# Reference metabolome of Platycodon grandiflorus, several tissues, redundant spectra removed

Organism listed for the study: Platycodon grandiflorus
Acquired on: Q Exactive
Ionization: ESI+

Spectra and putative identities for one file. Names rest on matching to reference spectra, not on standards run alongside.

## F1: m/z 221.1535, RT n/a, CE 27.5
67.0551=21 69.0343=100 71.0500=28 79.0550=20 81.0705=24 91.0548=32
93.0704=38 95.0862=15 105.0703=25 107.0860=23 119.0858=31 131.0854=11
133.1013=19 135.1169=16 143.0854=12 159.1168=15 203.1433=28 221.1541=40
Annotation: The ion is C14H21O2+.
Peak formulas, by exact mass: 221.1541 precursor | 203.1433 C14H19O+ loss of H2O | 159.1168 C12H15+ loss of C2H6O2 | 143.0854 C11H11+ loss of C3H10O2 | 135.1169 C10H15+ loss of C4H6O2 | 133.1013 C10H13+ loss of C4H8O2 | 131.0854 C10H11+ loss of C4H10O2 | 119.0858 C9H11+ | 107.0860 C8H11+ | 105.0703 C8H9+ | 95.0862 C7H11+ | 93.0704 C7H9+ | 91.0548 C7H7+ | 81.0705 C6H9+ | 79.0550 C6H7+ | 71.0500 C4H7O+ | 69.0343 C4H5O+ | 67.0551 C5H7+

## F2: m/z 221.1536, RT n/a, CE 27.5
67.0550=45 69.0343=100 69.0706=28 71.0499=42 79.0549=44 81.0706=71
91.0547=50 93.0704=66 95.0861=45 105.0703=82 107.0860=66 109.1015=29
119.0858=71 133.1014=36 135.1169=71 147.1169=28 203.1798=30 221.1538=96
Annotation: The ion is C14H21O2+.
Peak formulas, by exact mass: 221.1538 precursor | 147.1169 C11H15+ loss of C3H6O2 | 135.1169 C10H15+ loss of C4H6O2 | 133.1014 C10H13+ loss of C4H8O2 | 119.0858 C9H11+ | 109.1015 C8H13+ | 107.0860 C8H11+ | 105.0703 C8H9+ | 95.0861 C7H11+ | 93.0704 C7H9+ | 91.0547 C7H7+ | 81.0706 C6H9+ | 79.0549 C6H7+ | 71.0499 C4H7O+ | 69.0706 C5H9+ | 69.0343 C4H5O+ | 67.0550 C5H7+

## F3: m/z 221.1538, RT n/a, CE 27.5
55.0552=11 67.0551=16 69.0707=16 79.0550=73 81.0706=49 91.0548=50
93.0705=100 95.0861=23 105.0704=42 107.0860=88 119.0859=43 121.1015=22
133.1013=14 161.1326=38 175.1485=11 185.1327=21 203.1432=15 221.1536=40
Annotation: The ion is C14H21O2+.
Peak formulas, by exact mass: 221.1536 precursor | 203.1432 C14H19O+ loss of H2O | 185.1327 C14H17+ loss of 2 H2O | 175.1485 C13H19+ loss of CH2O2 | 161.1326 C12H17+ loss of C2H4O2 | 133.1013 C10H13+ loss of C4H8O2 | 121.1015 C9H13+ | 119.0859 C9H11+ | 107.0860 C8H11+ | 105.0704 C8H9+ | 95.0861 C7H11+ | 93.0705 C7H9+ | 91.0548 C7H7+ | 81.0706 C6H9+ | 79.0550 C6H7+ | 69.0707 C5H9+ | 67.0551 C5H7+ | 55.0552 C4H7+

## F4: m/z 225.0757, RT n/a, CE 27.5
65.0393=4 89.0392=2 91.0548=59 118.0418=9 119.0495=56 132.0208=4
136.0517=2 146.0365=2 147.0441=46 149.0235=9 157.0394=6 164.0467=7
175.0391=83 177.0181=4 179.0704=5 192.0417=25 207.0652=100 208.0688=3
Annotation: C11H12O5, seen as [M+H]+. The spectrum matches Sinapic acid, COc1cc(C=CC(=O)O)cc(OC)c1O (MSI level 2). Compound class: Phenylpropanoids and polyketides > Cinnamic acids and derivatives.
Peak formulas, by exact mass: 207.0652 C11H11O4+ loss of H2O | 192.0417 C10H8O4+• | 179.0704 C10H11O3+ loss of CH2O2 | 177.0181 C9H5O4+ loss of C2H8O | 175.0391 C10H7O3+ loss of CH6O2 | 149.0235 C8H5O3+ loss of C3H8O2 | 147.0441 C9H7O2+ coumaroyl acylium | 119.0495 C8H7O+ | 91.0548 C7H7+ benzyl/tropylium | 89.0392 C7H5+ | 65.0393 C5H5+

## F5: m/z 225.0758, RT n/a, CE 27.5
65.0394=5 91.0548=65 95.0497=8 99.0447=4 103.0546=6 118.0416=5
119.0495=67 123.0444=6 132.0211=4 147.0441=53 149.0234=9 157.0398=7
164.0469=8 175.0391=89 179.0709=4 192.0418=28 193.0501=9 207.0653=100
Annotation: Neutral formula C11H12O5 ([M+H]+); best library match Sinapic acid, SMILES c1(O)c(OC)cc(C=CC(=O)O)cc1OC. A positional isomer or stereoisomer could give the same spectrum. Belongs to Phenylpropanoids and polyketides / Cinnamic acids and derivatives.
Peak formulas, by exact mass: 207.0653 C11H11O4+ loss of H2O | 192.0418 C10H8O4+• | 179.0709 C10H11O3+ loss of CH2O2 | 175.0391 C10H7O3+ loss of CH6O2 | 149.0234 C8H5O3+ loss of C3H8O2 | 147.0441 C9H7O2+ coumaroyl acylium | 123.0444 C7H7O2+ | 119.0495 C8H7O+ | 103.0546 C8H7+ | 95.0497 C6H7O+ | 91.0548 C7H7+ benzyl/tropylium | 65.0394 C5H5+

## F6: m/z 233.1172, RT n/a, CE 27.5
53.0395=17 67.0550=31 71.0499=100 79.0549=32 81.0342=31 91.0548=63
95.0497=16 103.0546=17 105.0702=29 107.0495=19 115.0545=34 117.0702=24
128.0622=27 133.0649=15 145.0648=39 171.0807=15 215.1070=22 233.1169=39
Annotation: The ion is C14H17O3+.
Peak formulas, by exact mass: 233.1169 precursor | 215.1070 C14H15O2+ loss of H2O | 171.0807 C12H11O+ loss of C2H6O2 | 145.0648 C10H9O+ loss of C4H8O2 | 133.0649 C9H9O+ | 128.0622 C10H8+• | 117.0702 C9H9+ | 115.0545 C9H7+ | 107.0495 C7H7O+ | 105.0702 C8H9+ | 103.0546 C8H7+ | 95.0497 C6H7O+ | 91.0548 C7H7+ | 81.0342 C5H5O+ | 79.0549 C6H7+ | 71.0499 C4H7O+ | 67.0550 C5H7+ | 53.0395 C4H5+

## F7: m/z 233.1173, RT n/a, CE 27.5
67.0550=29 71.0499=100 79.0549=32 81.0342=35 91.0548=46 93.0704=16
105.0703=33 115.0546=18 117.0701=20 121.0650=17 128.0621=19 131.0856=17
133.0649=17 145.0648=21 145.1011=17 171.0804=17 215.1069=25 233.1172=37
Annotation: The ion is C14H17O3+.
Peak formulas, by exact mass: 233.1172 precursor | 215.1069 C14H15O2+ loss of H2O | 171.0804 C12H11O+ loss of C2H6O2 | 145.1011 C11H13+ loss of C3H4O3 | 145.0648 C10H9O+ loss of C4H8O2 | 133.0649 C9H9O+ | 131.0856 C10H11+ | 128.0621 C10H8+• | 121.0650 C8H9O+ | 117.0701 C9H9+ | 115.0546 C9H7+ | 105.0703 C8H9+ | 93.0704 C7H9+ | 91.0548 C7H7+ | 81.0342 C5H5O+ | 79.0549 C6H7+ | 71.0499 C4H7O+ | 67.0550 C5H7+

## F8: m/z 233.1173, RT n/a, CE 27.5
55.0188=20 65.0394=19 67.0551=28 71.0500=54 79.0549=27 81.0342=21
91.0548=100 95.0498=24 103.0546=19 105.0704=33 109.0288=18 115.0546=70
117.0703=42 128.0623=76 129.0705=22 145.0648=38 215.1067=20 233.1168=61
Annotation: The ion is C14H17O3+.
Peak formulas, by exact mass: 233.1168 precursor | 215.1067 C14H15O2+ loss of H2O | 145.0648 C10H9O+ loss of C4H8O2 | 129.0705 C10H9+ | 128.0623 C10H8+• | 117.0703 C9H9+ | 115.0546 C9H7+ | 109.0288 C6H5O2+ | 105.0704 C8H9+ | 103.0546 C8H7+ | 95.0498 C6H7O+ | 91.0548 C7H7+ | 81.0342 C5H5O+ | 79.0549 C6H7+ | 71.0500 C4H7O+ | 67.0551 C5H7+ | 65.0394 C5H5+ | 55.0188 C3H3O+

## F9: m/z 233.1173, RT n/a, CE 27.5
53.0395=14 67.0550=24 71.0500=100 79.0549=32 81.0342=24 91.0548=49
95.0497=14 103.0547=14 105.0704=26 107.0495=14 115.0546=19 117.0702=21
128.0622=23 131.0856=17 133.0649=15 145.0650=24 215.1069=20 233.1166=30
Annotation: The ion is C14H17O3+.
Peak formulas, by exact mass: 233.1166 precursor | 215.1069 C14H15O2+ loss of H2O | 145.0650 C10H9O+ loss of C4H8O2 | 133.0649 C9H9O+ | 131.0856 C10H11+ | 128.0622 C10H8+• | 117.0702 C9H9+ | 115.0546 C9H7+ | 107.0495 C7H7O+ | 105.0704 C8H9+ | 103.0547 C8H7+ | 95.0497 C6H7O+ | 91.0548 C7H7+ | 81.0342 C5H5O+ | 79.0549 C6H7+ | 71.0500 C4H7O+ | 67.0550 C5H7+ | 53.0395 C4H5+

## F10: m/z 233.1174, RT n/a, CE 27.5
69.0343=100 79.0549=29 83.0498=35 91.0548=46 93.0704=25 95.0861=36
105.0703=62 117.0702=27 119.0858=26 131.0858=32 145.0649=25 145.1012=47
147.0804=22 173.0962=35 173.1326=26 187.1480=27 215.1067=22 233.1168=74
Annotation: The ion is C14H17O3+.
Peak formulas, by exact mass: 233.1168 precursor | 215.1067 C14H15O2+ loss of H2O | 173.0962 C12H13O+ loss of C2H4O2 | 147.0804 C10H11O+ loss of C4H6O2 | 145.1012 C11H13+ loss of C3H4O3 | 145.0649 C10H9O+ loss of C4H8O2 | 131.0858 C10H11+ | 119.0858 C9H11+ | 117.0702 C9H9+ | 105.0703 C8H9+ | 95.0861 C7H11+ | 93.0704 C7H9+ | 91.0548 C7H7+ | 83.0498 C5H7O+ | 79.0549 C6H7+ | 69.0343 C4H5O+

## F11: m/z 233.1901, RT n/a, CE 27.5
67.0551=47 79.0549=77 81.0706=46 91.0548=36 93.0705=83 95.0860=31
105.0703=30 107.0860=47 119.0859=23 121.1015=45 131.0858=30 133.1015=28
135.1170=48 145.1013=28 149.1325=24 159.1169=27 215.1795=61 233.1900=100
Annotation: The ion is C16H25O+.
Peak formulas, by exact mass: 233.1900 precursor | 215.1795 C16H23+ loss of H2O | 159.1169 C12H15+ loss of C4H10O | 149.1325 C11H17+ loss of C5H8O | 145.1013 C11H13+ loss of C5H12O | 135.1170 C10H15+ loss of C6H10O | 133.1015 C10H13+ | 131.0858 C10H11+ | 121.1015 C9H13+ | 119.0859 C9H11+ | 107.0860 C8H11+ | 105.0703 C8H9+ | 95.0860 C7H11+ | 93.0705 C7H9+ | 91.0548 C7H7+ | 81.0706 C6H9+ | 79.0549 C6H7+ | 67.0551 C5H7+

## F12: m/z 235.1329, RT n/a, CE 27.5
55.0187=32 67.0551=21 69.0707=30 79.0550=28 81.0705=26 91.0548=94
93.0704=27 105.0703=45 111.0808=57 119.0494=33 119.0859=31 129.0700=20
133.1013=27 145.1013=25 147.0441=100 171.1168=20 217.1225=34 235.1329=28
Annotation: Likely formula C14H18O3 ([M+H]+, ion C14H19O3+).
Peak formulas, by exact mass: 235.1329 precursor | 217.1225 C14H17O2+ loss of H2O | 171.1168 C13H15+ loss of CH2O2 + H2O | 147.0441 C9H7O2+ loss of C5H12O | 145.1013 C11H13+ loss of C3H6O3 | 133.1013 C10H13+ | 129.0700 C10H9+ | 119.0859 C9H11+ | 119.0494 C8H7O+ | 111.0808 C7H11O+ | 105.0703 C8H9+ | 93.0704 C7H9+ | 91.0548 C7H7+ | 81.0705 C6H9+ | 79.0550 C6H7+ | 69.0707 C5H9+ | 67.0551 C5H7+ | 55.0187 C3H3O+

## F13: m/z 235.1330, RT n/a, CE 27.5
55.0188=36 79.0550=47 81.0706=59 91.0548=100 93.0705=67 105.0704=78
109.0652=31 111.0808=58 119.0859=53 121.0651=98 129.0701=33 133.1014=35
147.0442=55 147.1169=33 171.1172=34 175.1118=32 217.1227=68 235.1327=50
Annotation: The ion is C14H19O3+.
Peak formulas, by exact mass: 235.1327 precursor | 217.1227 C14H17O2+ loss of H2O | 175.1118 C12H15O+ loss of C2H4O2 | 171.1172 C13H15+ loss of CH2O2 + H2O | 147.1169 C11H15+ loss of C3H4O3 | 147.0442 C9H7O2+ loss of C5H12O | 133.1014 C10H13+ | 129.0701 C10H9+ | 121.0651 C8H9O+ | 119.0859 C9H11+ | 111.0808 C7H11O+ | 109.0652 C7H9O+ | 105.0704 C8H9+ | 93.0705 C7H9+ | 91.0548 C7H7+ | 81.0706 C6H9+ | 79.0550 C6H7+ | 55.0188 C3H3O+

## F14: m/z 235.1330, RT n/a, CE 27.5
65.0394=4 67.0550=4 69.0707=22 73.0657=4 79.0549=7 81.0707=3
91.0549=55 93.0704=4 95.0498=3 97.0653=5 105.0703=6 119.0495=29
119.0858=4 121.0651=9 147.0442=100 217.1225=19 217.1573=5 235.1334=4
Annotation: Likely formula C14H18O3 ([M+H]+, ion C14H19O3+).
Peak formulas, by exact mass: 235.1334 precursor | 217.1225 C14H17O2+ loss of H2O | 147.0442 C9H7O2+ loss of C5H12O | 121.0651 C8H9O+ | 119.0858 C9H11+ | 119.0495 C8H7O+ | 105.0703 C8H9+ | 97.0653 C6H9O+ | 93.0704 C7H9+ | 91.0549 C7H7+ | 79.0549 C6H7+ | 69.0707 C5H9+ | 65.0394 C5H5+

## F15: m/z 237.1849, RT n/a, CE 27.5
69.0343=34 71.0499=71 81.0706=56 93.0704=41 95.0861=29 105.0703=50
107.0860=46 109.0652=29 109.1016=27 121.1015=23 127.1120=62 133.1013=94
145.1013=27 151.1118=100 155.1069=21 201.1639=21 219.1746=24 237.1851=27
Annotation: The ion is C15H25O2+.
Peak formulas, by exact mass: 237.1851 precursor | 219.1746 C15H23O+ loss of H2O | 201.1639 C15H21+ loss of 2 H2O | 155.1069 C9H15O2+ loss of C6H10 | 151.1118 C10H15O+ loss of C5H10O | 133.1013 C10H13+ | 127.1120 C8H15O+ | 121.1015 C9H13+ | 109.1016 C8H13+ | 109.0652 C7H9O+ | 107.0860 C8H11+ | 105.0703 C8H9+ | 95.0861 C7H11+ | 93.0704 C7H9+ | 81.0706 C6H9+ | 71.0499 C4H7O+ | 69.0343 C4H5O+

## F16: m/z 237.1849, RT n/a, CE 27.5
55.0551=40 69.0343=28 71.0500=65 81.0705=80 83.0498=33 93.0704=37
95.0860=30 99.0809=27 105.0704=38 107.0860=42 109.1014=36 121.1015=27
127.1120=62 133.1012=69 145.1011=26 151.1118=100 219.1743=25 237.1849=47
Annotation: The ion is C15H25O2+.
Peak formulas, by exact mass: 237.1849 precursor | 219.1743 C15H23O+ loss of H2O | 151.1118 C10H15O+ loss of C5H10O | 133.1012 C10H13+ | 127.1120 C8H15O+ | 121.1015 C9H13+ | 109.1014 C8H13+ | 107.0860 C8H11+ | 105.0704 C8H9+ | 99.0809 C6H11O+ | 95.0860 C7H11+ | 93.0704 C7H9+ | 83.0498 C5H7O+ | 81.0705 C6H9+ | 71.0500 C4H7O+ | 69.0343 C4H5O+ | 55.0551 C4H7+

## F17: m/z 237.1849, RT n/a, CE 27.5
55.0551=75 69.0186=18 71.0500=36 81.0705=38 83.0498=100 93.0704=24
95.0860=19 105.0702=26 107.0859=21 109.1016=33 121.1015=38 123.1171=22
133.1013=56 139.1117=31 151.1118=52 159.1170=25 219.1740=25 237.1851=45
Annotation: The ion is C15H25O2+.
Peak formulas, by exact mass: 237.1851 precursor | 219.1740 C15H23O+ loss of H2O | 159.1170 C12H15+ loss of C3H10O2 | 151.1118 C10H15O+ loss of C5H10O | 139.1117 C9H15O+ loss of C6H10O | 133.1013 C10H13+ | 123.1171 C9H15+ | 121.1015 C9H13+ | 109.1016 C8H13+ | 107.0859 C8H11+ | 105.0702 C8H9+ | 95.0860 C7H11+ | 93.0704 C7H9+ | 83.0498 C5H7O+ | 81.0705 C6H9+ | 71.0500 C4H7O+ | 55.0551 C4H7+

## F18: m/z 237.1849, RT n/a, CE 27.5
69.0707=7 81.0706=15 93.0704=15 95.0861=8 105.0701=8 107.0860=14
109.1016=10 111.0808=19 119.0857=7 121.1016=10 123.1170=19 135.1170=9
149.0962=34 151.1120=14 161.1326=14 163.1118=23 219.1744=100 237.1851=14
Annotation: Likely formula C15H24O2 ([M+H]+, ion C15H25O2+). Likely class: Prenol lipids.
Peak formulas, by exact mass: 237.1851 precursor | 219.1744 C15H23O+ loss of H2O | 163.1118 C11H15O+ loss of C4H10O | 161.1326 C12H17+ loss of C3H8O2 | 151.1120 C10H15O+ loss of C5H10O | 149.0962 C10H13O+ loss of C5H12O | 135.1170 C10H15+ | 123.1170 C9H15+ | 121.1016 C9H13+ | 119.0857 C9H11+ | 111.0808 C7H11O+ | 109.1016 C8H13+ | 107.0860 C8H11+ | 105.0701 C8H9+ | 95.0861 C7H11+ | 93.0704 C7H9+ | 81.0706 C6H9+ | 69.0707 C5H9+
Chance of each structure for C15H24O2 [M+H]+: CC1=CC2C(CC1=O)C(C)CC(O)C2C(C)C, p=0.24 | Carissone, CC1=C2CC(C(C)(C)O)CCC2(C)CCC1=O, p=0.21 | 11-hydroxyeremophil-1(10)-en-2-one, CC1CC(=O)C=C2CCC(C(C)(C)O)CC21C, p=0.04 | CC1CC(=O)C2=C1CC(C(C)(C)O)CCC2C, p=0.03 | none of these, p=0.48

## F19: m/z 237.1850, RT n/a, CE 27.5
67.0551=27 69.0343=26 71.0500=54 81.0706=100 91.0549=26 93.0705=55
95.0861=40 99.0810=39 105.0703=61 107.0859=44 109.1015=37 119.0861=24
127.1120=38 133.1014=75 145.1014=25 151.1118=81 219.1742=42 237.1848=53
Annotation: The ion is C15H25O2+.
Peak formulas, by exact mass: 237.1848 precursor | 219.1742 C15H23O+ loss of H2O | 151.1118 C10H15O+ loss of C5H10O | 133.1014 C10H13+ | 127.1120 C8H15O+ | 119.0861 C9H11+ | 109.1015 C8H13+ | 107.0859 C8H11+ | 105.0703 C8H9+ | 99.0810 C6H11O+ | 95.0861 C7H11+ | 93.0705 C7H9+ | 91.0549 C7H7+ | 81.0706 C6H9+ | 71.0500 C4H7O+ | 69.0343 C4H5O+ | 67.0551 C5H7+

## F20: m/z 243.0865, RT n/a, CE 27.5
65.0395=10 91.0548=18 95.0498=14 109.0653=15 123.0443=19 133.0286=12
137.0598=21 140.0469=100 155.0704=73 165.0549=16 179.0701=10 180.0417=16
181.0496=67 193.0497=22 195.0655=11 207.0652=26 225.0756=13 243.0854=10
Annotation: Likely formula C11H14O6 ([M+H]+, ion C11H15O6+). Likely class: Organooxygen compounds.
Peak formulas, by exact mass: 243.0854 precursor | 225.0756 C11H13O5+ loss of H2O | 207.0652 C11H11O4+ loss of 2 H2O | 195.0655 C10H11O4+ loss of CH4O2 | 193.0497 C10H9O4+ loss of CH6O2 | 181.0496 C9H9O4+ loss of C2H6O2 | 180.0417 C9H8O4+• | 179.0701 C10H11O3+ loss of CH2O2 + H2O | 165.0549 C9H9O3+ loss of C2H6O3 | 155.0704 C8H11O3+ loss of C3H4O3 | 140.0469 C7H8O3+• | 137.0598 C8H9O2+ | 133.0286 C8H5O2+ | 123.0443 C7H7O2+ | 109.0653 C7H9O+ | 95.0498 C6H7O+ | 91.0548 C7H7+ | 65.0395 C5H5+
Chance of each structure for C11H14O6 [M+H]+: 2,3-dihydroxy-1-(4-hydroxy-3,5-dimethoxyphenyl)propan-1-one, COc1cc(C(=O)C(O)CO)cc(OC)c1O, p=0.48 | methyl 2-hydroxy-2-(4-hydroxy-3,5-dimethoxyphenyl)acetate, COC(=O)C(O)c1cc(OC)c(O)c(OC)c1, p=0.04 | none of these, p=0.48

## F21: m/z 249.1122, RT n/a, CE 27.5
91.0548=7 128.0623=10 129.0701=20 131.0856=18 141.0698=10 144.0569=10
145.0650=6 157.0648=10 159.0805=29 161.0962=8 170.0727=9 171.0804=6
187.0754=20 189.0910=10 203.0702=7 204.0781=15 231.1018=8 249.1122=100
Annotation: The ion is C14H17O4+.
Peak formulas, by exact mass: 249.1122 precursor | 231.1018 C14H15O3+ loss of H2O | 204.0781 C12H12O3+• | 203.0702 C12H11O3+ loss of C2H6O | 189.0910 C12H13O2+ loss of C2H4O2 | 187.0754 C12H11O2+ loss of C2H6O2 | 171.0804 C12H11O+ loss of C2H6O3 | 170.0727 C12H10O+• | 161.0962 C11H13O+ loss of C3H4O3 | 159.0805 C11H11O+ loss of C3H6O3 | 157.0648 C11H9O+ loss of C3H8O3 | 145.0650 C10H9O+ | 144.0569 C10H8O+• | 141.0698 C11H9+ | 131.0856 C10H11+ | 129.0701 C10H9+ | 128.0623 C10H8+• | 91.0548 C7H7+

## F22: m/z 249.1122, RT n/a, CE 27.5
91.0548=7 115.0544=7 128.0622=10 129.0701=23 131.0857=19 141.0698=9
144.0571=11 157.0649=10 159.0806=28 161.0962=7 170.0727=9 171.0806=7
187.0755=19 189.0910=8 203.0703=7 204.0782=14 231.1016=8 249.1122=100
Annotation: The ion is C14H17O4+.
Peak formulas, by exact mass: 249.1122 precursor | 231.1016 C14H15O3+ loss of H2O | 204.0782 C12H12O3+• | 203.0703 C12H11O3+ loss of C2H6O | 189.0910 C12H13O2+ loss of C2H4O2 | 187.0755 C12H11O2+ loss of C2H6O2 | 171.0806 C12H11O+ loss of C2H6O3 | 170.0727 C12H10O+• | 161.0962 C11H13O+ loss of C3H4O3 | 159.0806 C11H11O+ loss of C3H6O3 | 157.0649 C11H9O+ loss of C3H8O3 | 144.0571 C10H8O+• | 141.0698 C11H9+ | 131.0857 C10H11+ | 129.0701 C10H9+ | 128.0622 C10H8+• | 115.0544 C9H7+ | 91.0548 C7H7+

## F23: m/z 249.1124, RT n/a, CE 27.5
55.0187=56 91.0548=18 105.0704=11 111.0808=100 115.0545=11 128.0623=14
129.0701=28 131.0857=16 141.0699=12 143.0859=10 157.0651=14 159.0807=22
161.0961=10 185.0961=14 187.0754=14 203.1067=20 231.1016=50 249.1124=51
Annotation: The ion is C14H17O4+.
Peak formulas, by exact mass: 249.1124 precursor | 231.1016 C14H15O3+ loss of H2O | 203.1067 C13H15O2+ loss of CH2O2 | 187.0754 C12H11O2+ loss of C2H6O2 | 185.0961 C13H13O+ loss of CH2O2 + H2O | 161.0961 C11H13O+ loss of C3H4O3 | 159.0807 C11H11O+ loss of C3H6O3 | 157.0651 C11H9O+ loss of C3H8O3 | 143.0859 C11H11+ | 141.0699 C11H9+ | 131.0857 C10H11+ | 129.0701 C10H9+ | 128.0623 C10H8+• | 115.0545 C9H7+ | 111.0808 C7H11O+ | 105.0704 C8H9+ | 91.0548 C7H7+ | 55.0187 C3H3O+

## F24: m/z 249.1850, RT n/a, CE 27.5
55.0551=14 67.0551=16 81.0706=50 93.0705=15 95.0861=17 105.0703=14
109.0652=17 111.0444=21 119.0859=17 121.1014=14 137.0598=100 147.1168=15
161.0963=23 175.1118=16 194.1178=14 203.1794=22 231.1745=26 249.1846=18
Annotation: The ion is C16H25O2+.
Peak formulas, by exact mass: 249.1846 precursor | 231.1745 C16H23O+ loss of H2O | 203.1794 C15H23+ loss of CH2O2 | 175.1118 C12H15O+ loss of C4H10O | 161.0963 C11H13O+ loss of C5H12O | 147.1168 C11H15+ | 137.0598 C8H9O2+ | 121.1014 C9H13+ | 119.0859 C9H11+ | 111.0444 C6H7O2+ | 109.0652 C7H9O+ | 105.0703 C8H9+ | 95.0861 C7H11+ | 93.0705 C7H9+ | 81.0706 C6H9+ | 67.0551 C5H7+ | 55.0551 C4H7+

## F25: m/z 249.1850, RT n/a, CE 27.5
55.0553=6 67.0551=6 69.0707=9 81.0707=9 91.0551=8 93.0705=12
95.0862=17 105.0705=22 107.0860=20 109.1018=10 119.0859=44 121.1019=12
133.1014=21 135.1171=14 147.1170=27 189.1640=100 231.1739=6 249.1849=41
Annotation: The ion is C16H25O2+.
Peak formulas, by exact mass: 249.1849 precursor | 189.1640 C14H21+ loss of C2H4O2 | 147.1170 C11H15+ | 135.1171 C10H15+ | 133.1014 C10H13+ | 121.1019 C9H13+ | 119.0859 C9H11+ | 109.1018 C8H13+ | 107.0860 C8H11+ | 105.0705 C8H9+ | 95.0862 C7H11+ | 93.0705 C7H9+ | 91.0551 C7H7+ | 81.0707 C6H9+ | 69.0707 C5H9+ | 67.0551 C5H7+ | 55.0553 C4H7+

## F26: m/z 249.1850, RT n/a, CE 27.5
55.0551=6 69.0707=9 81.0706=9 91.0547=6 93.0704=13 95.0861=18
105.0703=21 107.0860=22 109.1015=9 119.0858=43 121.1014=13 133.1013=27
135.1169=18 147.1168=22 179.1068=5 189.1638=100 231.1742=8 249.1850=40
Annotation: The ion is C16H25O2+.
Peak formulas, by exact mass: 249.1850 precursor | 231.1742 C16H23O+ loss of H2O | 189.1638 C14H21+ loss of C2H4O2 | 179.1068 C11H15O2+ loss of C5H10 | 147.1168 C11H15+ | 135.1169 C10H15+ | 133.1013 C10H13+ | 121.1014 C9H13+ | 119.0858 C9H11+ | 109.1015 C8H13+ | 107.0860 C8H11+ | 105.0703 C8H9+ | 95.0861 C7H11+ | 93.0704 C7H9+ | 91.0547 C7H7+ | 81.0706 C6H9+ | 69.0707 C5H9+ | 55.0551 C4H7+

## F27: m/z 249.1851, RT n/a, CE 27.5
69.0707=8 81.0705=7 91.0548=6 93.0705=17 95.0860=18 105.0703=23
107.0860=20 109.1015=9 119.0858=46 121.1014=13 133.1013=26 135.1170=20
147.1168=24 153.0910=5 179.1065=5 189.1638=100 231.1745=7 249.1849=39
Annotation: Likely formula C16H24O2 ([M+H]+, ion C16H25O2+).
Peak formulas, by exact mass: 249.1849 precursor | 231.1745 C16H23O+ loss of H2O | 189.1638 C14H21+ loss of C2H4O2 | 179.1065 C11H15O2+ loss of C5H10 | 153.0910 C9H13O2+ loss of C7H12 | 147.1168 C11H15+ | 135.1170 C10H15+ | 133.1013 C10H13+ | 121.1014 C9H13+ | 119.0858 C9H11+ | 109.1015 C8H13+ | 107.0860 C8H11+ | 105.0703 C8H9+ | 95.0860 C7H11+ | 93.0705 C7H9+ | 91.0548 C7H7+ | 81.0705 C6H9+ | 69.0707 C5H9+

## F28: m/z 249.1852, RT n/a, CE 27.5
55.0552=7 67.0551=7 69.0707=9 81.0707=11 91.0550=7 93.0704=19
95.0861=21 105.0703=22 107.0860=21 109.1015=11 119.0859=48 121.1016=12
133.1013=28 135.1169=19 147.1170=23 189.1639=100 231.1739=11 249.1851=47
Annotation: The ion is C16H25O2+.
Peak formulas, by exact mass: 249.1851 precursor | 231.1739 C16H23O+ loss of H2O | 189.1639 C14H21+ loss of C2H4O2 | 147.1170 C11H15+ | 135.1169 C10H15+ | 133.1013 C10H13+ | 121.1016 C9H13+ | 119.0859 C9H11+ | 109.1015 C8H13+ | 107.0860 C8H11+ | 105.0703 C8H9+ | 95.0861 C7H11+ | 93.0704 C7H9+ | 91.0550 C7H7+ | 81.0707 C6H9+ | 69.0707 C5H9+ | 67.0551 C5H7+ | 55.0552 C4H7+

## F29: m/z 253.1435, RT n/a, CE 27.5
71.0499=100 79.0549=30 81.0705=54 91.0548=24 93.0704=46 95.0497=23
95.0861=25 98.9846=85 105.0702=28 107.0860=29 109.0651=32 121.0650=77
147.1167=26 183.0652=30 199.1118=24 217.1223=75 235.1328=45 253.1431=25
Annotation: The ion is C14H21O4+.
Peak formulas, by exact mass: 253.1431 precursor | 235.1328 C14H19O3+ loss of H2O | 217.1223 C14H17O2+ loss of 2 H2O | 199.1118 C14H15O+ loss of 3 H2O | 183.0652 C9H11O4+ loss of C5H10 | 147.1167 C11H15+ | 121.0650 C8H9O+ | 109.0651 C7H9O+ | 107.0860 C8H11+ | 105.0702 C8H9+ | 95.0861 C7H11+ | 95.0497 C6H7O+ | 93.0704 C7H9+ | 91.0548 C7H7+ | 81.0705 C6H9+ | 79.0549 C6H7+ | 71.0499 C4H7O+
